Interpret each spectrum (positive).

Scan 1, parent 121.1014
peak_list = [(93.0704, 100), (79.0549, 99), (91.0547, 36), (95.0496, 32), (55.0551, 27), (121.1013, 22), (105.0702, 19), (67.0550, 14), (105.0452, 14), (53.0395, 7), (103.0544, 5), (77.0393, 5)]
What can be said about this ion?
The ion is C9H13+. Collision energy 27.5.
Chance of each structure for C9H14O [M+H-H2O]+: cyclonona-2,6-dien-1-ol, OC1C=CCCC=CCC1, p=0.06; nona-3,5,7-trien-2-ol, CC=CC=CC=CC(C)O, p=0.03; something else, p=0.91
Fragment ions: 53.0395: C4H5+ (C5H8 lost); 55.0551: C4H7+ (C5H6 lost); 67.0550: C5H7+ (C4H6 lost); 77.0393: C6H5+ (C3H8 lost); 79.0549: C6H7+ (C3H6 lost); 91.0547: C7H7+ (C2H6 lost); 93.0704: C7H9+ (C2H4 lost); 105.0702: C8H9+ (CH4 lost); 121.1013: C9H13+ (precursor)

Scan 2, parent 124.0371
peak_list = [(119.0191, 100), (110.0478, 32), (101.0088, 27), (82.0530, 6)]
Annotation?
Unassigned. Collision energy 27.5.

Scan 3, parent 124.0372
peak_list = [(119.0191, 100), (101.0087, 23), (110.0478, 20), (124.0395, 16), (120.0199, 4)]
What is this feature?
Unassigned. Collision energy 27.5.

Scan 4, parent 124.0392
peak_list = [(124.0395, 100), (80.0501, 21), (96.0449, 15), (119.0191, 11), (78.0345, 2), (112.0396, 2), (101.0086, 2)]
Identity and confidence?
C6H5NO2, seen as [M+H]+. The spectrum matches nicotinic acid, O=C(O)c1cccnc1 (MSI level 2). Ambiguous: Isonicotinic acid (O=C(O)c1ccncc1) fits too. Compound class: Organoheterocyclic compounds > Pyridines and derivatives. Collision energy 27.5.
Fragment ions: 78.0345: C5H4N+ (CH2O2 lost); 80.0501: C5H6N+ (CO2 lost); 96.0449: C5H6NO+ (CO lost); 124.0395: C6H6NO2+ (precursor)

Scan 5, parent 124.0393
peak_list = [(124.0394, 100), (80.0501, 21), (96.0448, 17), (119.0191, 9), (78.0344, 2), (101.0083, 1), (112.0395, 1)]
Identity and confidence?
C6H5NO2, seen as [M+H]+. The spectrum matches nicotinic acid, c1ccc(C(=O)O)cn1 (MSI level 2). Alternative with the same formula: Isonicotinic acid (O=C(O)c1ccncc1). Compound class: Organoheterocyclic compounds > Pyridines and derivatives. Collision energy 27.5.
Fragment ions: 78.0344: C5H4N+ (CH2O2 lost); 80.0501: C5H6N+ (CO2 lost); 96.0448: C5H6NO+ (CO lost); 124.0394: C6H6NO2+ (precursor)

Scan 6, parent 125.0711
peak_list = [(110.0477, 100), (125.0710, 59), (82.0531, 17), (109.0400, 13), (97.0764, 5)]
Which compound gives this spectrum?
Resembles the [M+H]+ spectrum of 2-Ethyl-3-methylpyrazine, 9CI (CCc1nccnc1C, m/z 123.0917); the precursor differs by +O -CH2. 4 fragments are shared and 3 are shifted. Ion C6H9N2O+, neutral C6H8N2O. The formula is firmer than the structure. Collision energy 27.5.
Fragment ions: 109.0400: C5H5N2O+ (CH4 lost); 110.0477: C5H6N2O+•; 125.0710: C6H9N2O+ (precursor)

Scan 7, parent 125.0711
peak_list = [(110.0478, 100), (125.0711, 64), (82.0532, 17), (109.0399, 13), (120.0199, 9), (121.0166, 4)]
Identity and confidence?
Likely formula C6H8N2O ([M+H]+, ion C6H9N2O+). Collision energy 27.5.
Chance of each structure for C6H8N2O [M+H]+: 2-methoxy-3-methylpyrazine, COc1nccnc1C, p=0.10; something else, p=0.90
Fragment ions: 109.0399: C5H5N2O+ (CH4 lost); 110.0478: C5H6N2O+•; 125.0711: C6H9N2O+ (precursor)

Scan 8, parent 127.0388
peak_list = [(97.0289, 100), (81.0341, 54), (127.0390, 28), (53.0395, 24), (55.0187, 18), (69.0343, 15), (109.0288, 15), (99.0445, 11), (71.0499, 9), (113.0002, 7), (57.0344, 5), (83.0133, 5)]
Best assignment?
The ion is C6H7O3+. Collision energy 27.5.
Fragment ions: 53.0395: C4H5+ (C2H2O3 lost); 55.0187: C3H3O+ (C3H4O2 lost); 57.0344: C3H5O+ (C3H2O2 lost); 69.0343: C4H5O+ (C2H2O2 lost); 71.0499: C4H7O+ (C2O2 lost); 81.0341: C5H5O+ (CH2O2 lost); 83.0133: C4H3O2+ (C2H4O lost); 97.0289: C5H5O2+ (CH2O lost); 99.0445: C5H7O2+ (CO lost); 109.0288: C6H5O2+ (H2O lost); 127.0390: C6H7O3+ (precursor)

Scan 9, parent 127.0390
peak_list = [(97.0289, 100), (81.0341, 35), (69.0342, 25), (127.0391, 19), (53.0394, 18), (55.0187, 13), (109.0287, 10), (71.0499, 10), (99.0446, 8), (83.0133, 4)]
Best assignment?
The ion is C6H7O3+. Collision energy 27.5.
Fragment ions: 53.0394: C4H5+ (C2H2O3 lost); 55.0187: C3H3O+ (C3H4O2 lost); 69.0342: C4H5O+ (C2H2O2 lost); 71.0499: C4H7O+ (C2O2 lost); 81.0341: C5H5O+ (CH2O2 lost); 83.0133: C4H3O2+ (C2H4O lost); 97.0289: C5H5O2+ (CH2O lost); 99.0446: C5H7O2+ (CO lost); 109.0287: C6H5O2+ (H2O lost); 127.0391: C6H7O3+ (precursor)

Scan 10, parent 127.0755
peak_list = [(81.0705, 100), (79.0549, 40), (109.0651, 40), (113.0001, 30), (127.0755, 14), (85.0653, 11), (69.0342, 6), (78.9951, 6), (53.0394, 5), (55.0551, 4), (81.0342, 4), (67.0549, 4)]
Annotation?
Likely formula C7H10O2 ([M+H]+, ion C7H11O2+). Collision energy 27.5.
Chance of each structure for C7H10O2 [M+H]+: CC1CC(C)C(=O)C1=O, p=0.30; 1-Cyclohexene-1-carboxylic acid, O=C(O)C1=CCCCC1, p=0.11; 3,4-Dimethyl-1,2-cyclopentanedione, CC1CC(=O)C(=O)C1C, p=0.05; 3-Methyl-1,2-cyclohexanedione, CC1CCCC(=O)C1=O, p=0.05; 3,3-dimethylcyclopentane-1,2-dione, CC1(C)CCC(=O)C1=O, p=0.03; something else, p=0.46
Fragment ions: 53.0394: C4H5+ (C3H6O2 lost); 55.0551: C4H7+ (C3H4O2 lost); 67.0549: C5H7+ (C2H4O2 lost); 69.0342: C4H5O+ (C3H6O lost); 79.0549: C6H7+ (CH4O2 lost); 81.0342: C5H5O+ (C2H6O lost); 81.0705: C6H9+ (CH2O2 lost); 85.0653: C5H9O+ (C2H2O lost); 109.0651: C7H9O+ (H2O lost); 127.0755: C7H11O2+ (precursor)

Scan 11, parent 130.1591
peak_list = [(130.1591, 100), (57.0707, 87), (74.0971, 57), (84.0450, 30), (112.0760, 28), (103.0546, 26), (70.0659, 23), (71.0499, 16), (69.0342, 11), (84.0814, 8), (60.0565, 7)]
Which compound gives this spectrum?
The ion is C8H20N+. Class: Organonitrogen compounds. Collision energy 27.5.
Fragment ions: 57.0707: C4H9+ (C4H11N lost); 74.0971: C4H12N+ (C4H8 lost); 130.1591: C8H20N+ (precursor)

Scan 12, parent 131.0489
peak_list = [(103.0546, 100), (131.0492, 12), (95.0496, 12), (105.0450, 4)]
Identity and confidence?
The ion is C9H7O+. Collision energy 27.5.
Chance of each structure for C9H8O2 [M+H-H2O]+: Cinnamic acid, O=C(O)C=Cc1ccccc1, p=0.30; something else, p=0.70
Fragment ions: 103.0546: C8H7+ (CO lost); 131.0492: C9H7O+ (precursor)

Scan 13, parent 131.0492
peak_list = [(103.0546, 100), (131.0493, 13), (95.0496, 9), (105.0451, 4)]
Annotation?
The ion is C9H7O+. Collision energy 27.5.
Fragment ions: 103.0546: C8H7+ (CO lost); 131.0493: C9H7O+ (precursor)

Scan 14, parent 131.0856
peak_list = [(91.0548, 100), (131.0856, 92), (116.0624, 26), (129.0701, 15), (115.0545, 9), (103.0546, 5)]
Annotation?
The ion is C10H11+. Class: Benzene and substituted derivatives. Collision energy 27.5.
Fragment ions: 91.0548: C7H7+ (C3H4 lost); 103.0546: C8H7+ (C2H4 lost); 115.0545: C9H7+ (CH4 lost); 116.0624: C9H8+•; 131.0856: C10H11+ (precursor)

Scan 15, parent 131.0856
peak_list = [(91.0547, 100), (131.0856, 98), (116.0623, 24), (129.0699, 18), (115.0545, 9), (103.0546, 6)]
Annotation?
The ion is C10H11+. Class: Benzene and substituted derivatives. Collision energy 27.5.
Fragment ions: 91.0547: C7H7+ (C3H4 lost); 103.0546: C8H7+ (C2H4 lost); 115.0545: C9H7+ (CH4 lost); 116.0623: C9H8+•; 131.0856: C10H11+ (precursor)

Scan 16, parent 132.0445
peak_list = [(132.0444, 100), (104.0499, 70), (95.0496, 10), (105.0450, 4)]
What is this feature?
The ion is C8H6NO+. Collision energy 27.5.
Fragment ions: 104.0499: C7H6N+ (CO lost); 132.0444: C8H6NO+ (precursor)

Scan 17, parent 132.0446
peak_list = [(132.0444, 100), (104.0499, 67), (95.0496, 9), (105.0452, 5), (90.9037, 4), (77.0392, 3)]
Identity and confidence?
The ion is C8H6NO+. Collision energy 27.5.
Fragment ions: 77.0392: C6H5+ (C2HNO lost); 104.0499: C7H6N+ (CO lost); 132.0444: C8H6NO+ (precursor)

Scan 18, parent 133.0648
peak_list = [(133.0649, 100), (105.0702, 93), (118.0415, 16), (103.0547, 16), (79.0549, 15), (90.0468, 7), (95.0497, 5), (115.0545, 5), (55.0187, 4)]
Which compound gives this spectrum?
The ion is C9H9O+. Collision energy 27.5.
Fragment ions: 55.0187: C3H3O+ (C6H6 lost); 79.0549: C6H7+ (C3H2O lost); 95.0497: C6H7O+ (C3H2 lost); 103.0547: C8H7+ (CH2O lost); 105.0702: C8H9+ (CO lost); 115.0545: C9H7+ (H2O lost); 118.0415: C8H6O+•; 133.0649: C9H9O+ (precursor)

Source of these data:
Source given for the study: Scutellaria barbata
Acquired on: Q Exactive
Study: Reference metabolome of Scutellaria barbata, several tissues, redundant spectra removed
